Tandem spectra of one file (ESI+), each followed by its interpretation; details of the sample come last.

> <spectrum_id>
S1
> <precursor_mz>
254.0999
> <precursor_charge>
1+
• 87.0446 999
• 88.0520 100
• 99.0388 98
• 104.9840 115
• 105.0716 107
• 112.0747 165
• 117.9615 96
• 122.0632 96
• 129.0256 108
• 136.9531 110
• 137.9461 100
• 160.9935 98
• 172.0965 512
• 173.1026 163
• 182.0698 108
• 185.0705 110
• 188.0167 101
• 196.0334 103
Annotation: Ion formula C10H17NNaO5+; adduct and structure open. This ion alone may not settle the call. Confidence 0.94. Retention 3.0 min.
Assigned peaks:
  87.0446: C4H7O2+
  112.0747: C6H10NO+
  172.0965: C8H14NO3+

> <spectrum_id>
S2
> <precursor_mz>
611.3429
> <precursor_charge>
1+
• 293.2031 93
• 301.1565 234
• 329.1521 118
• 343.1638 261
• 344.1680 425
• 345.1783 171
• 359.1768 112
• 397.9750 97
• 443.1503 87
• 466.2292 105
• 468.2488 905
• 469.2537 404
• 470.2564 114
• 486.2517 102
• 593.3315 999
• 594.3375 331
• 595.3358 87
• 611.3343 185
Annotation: C33H47N4O7+; most likely C33H46N4O7 as [M+H]+. No structure assigned. Class: Tetrapyrroles and derivatives. Confidence 0.92. Retention 4.2 min.
Assigned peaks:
  301.1565: C20H19N3+•
  343.1638: C19H23N2O4+
  344.1680: C14H24N4O6+•
  359.1768: C23H23N2O2+
  468.2488: C26H34N3O5+
  486.2517: C30H34N2O4+•
  593.3315: C33H45N4O6+
Possible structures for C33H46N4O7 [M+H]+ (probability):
  CCC1C(C=C2NC(Cc3[nH]c(CC4NC(=O)C(C(C)O)=C4C)c(C)c3CCC(=O)O)=C(CCC(=O)O)C2C)NC(=O)C1C, p=0.06
  CC=C1C(O)NC(Cc2[nH]c(C=c3[nH]c(=C(O)C4NC(=O)C(C)C4CC)c(C)c3CCC(=O)O)c(CCC(=O)O)c2C)C1C, p=0.06
  other, p=0.88

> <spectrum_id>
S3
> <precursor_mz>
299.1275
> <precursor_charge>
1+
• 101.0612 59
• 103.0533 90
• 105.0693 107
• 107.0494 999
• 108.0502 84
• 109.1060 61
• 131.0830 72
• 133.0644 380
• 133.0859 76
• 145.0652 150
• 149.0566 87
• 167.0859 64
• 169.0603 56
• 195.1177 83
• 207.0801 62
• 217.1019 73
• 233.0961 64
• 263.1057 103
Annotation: Ion formula C18H19O4+; adduct and structure open. Confidence 1.00. Retention 4.8 min.
Assigned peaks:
  103.0533: C8H7+
  105.0693: C8H9+
  107.0494: C7H7O+
  133.0644: C9H9O+
  145.0652: C10H9O+
  167.0859: C13H11+
  195.1177: C15H15+
  207.0801: C15H11O+
  217.1019: C17H13+
  233.0961: C17H13O+
  263.1057: C18H15O2+

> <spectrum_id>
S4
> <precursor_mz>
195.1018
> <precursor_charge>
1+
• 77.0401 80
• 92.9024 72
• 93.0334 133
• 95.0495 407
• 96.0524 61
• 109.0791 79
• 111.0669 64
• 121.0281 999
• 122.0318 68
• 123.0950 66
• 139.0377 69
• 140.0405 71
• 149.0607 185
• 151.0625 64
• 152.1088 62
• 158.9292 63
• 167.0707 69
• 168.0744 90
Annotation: Ion formula C11H15O3+; adduct and structure open. Confidence 0.99. Retention 6.1 min.
Assigned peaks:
  93.0334: C6H5O+
  95.0495: C6H7O+
  121.0281: C7H5O2+
  167.0707: C9H11O3+
Possible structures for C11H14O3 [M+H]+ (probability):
  Butyl paraben, CCCCOC(=O)c1ccc(O)cc1, p=0.07
  Isobutyl 4-hydroxybenzoate, CC(C)COC(=O)c1ccc(O)cc1, p=0.07
  other, p=0.86

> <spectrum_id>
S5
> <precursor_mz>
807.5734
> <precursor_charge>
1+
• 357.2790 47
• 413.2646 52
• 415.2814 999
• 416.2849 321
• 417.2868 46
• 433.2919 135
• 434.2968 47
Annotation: Ion formula C48H80NaO8+; adduct and structure open. Confidence 1.00. Retention 6.2 min.
Assigned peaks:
  357.2790: C24H37O2+
  413.2646: C24H38NaO4+
  415.2814: C24H40NaO4+
  433.2919: C24H42NaO5+

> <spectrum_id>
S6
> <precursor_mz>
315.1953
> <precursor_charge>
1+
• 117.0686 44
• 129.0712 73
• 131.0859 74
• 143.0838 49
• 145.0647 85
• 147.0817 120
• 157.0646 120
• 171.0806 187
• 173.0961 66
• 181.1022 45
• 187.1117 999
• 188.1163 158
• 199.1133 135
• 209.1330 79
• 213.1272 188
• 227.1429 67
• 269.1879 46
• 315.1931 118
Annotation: 1,4a-dimethyl-9-oxo-7-propan-2-yl-3,4,10,10a-tetrahydro-2H-phenanthrene-1-carboxylic acid, C20H26O3, [M+H]+, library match (level 2). SMILES CC(C)c1ccc2c(c1)C(=O)CC1C(C)(C(=O)O)CCCC21C. Retention 6.6 min.
Assigned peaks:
  131.0859: C10H11+
  145.0647: C10H9O+
  157.0646: C11H9O+
  171.0806: C12H11O+
  173.0961: C12H13O+
  187.1117: C13H15O+
  209.1330: C16H17+
  213.1272: C15H17O+
  227.1429: C16H19O+
  315.1931: precursor

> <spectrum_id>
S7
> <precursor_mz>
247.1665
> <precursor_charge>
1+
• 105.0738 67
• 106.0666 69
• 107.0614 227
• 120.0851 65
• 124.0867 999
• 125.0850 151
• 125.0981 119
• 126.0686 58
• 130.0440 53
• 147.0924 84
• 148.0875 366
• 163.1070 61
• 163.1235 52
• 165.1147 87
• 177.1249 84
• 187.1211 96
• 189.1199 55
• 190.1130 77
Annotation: Ion formula C12H19N6+; adduct and structure open. Confidence 0.91. Retention 10.1 min.
Assigned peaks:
  124.0867: C6H10N3+
  147.0924: C9H11N2+
  148.0875: C8H10N3+
  163.1235: C10H15N2+

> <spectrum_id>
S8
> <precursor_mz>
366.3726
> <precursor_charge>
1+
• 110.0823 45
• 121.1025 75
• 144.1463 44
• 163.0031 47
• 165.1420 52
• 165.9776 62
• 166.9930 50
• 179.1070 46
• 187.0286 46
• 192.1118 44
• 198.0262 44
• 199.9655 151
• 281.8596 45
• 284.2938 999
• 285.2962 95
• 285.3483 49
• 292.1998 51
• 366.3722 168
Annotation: Ion formula C24H48NO+; adduct and structure open. Confidence 0.94. Retention 10.1 min.
Assigned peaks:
  284.2938: C18H38NO+
  366.3722: precursor

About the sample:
Organism or sample type: Rattus norvegicus
Acquired on: maXis
Preparation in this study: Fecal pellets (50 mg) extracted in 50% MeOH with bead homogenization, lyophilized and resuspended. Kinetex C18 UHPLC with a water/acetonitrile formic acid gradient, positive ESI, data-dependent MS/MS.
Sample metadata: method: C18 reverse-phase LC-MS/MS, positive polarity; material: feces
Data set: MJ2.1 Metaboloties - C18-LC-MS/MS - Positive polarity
Tags: MJ2.1 metabolites
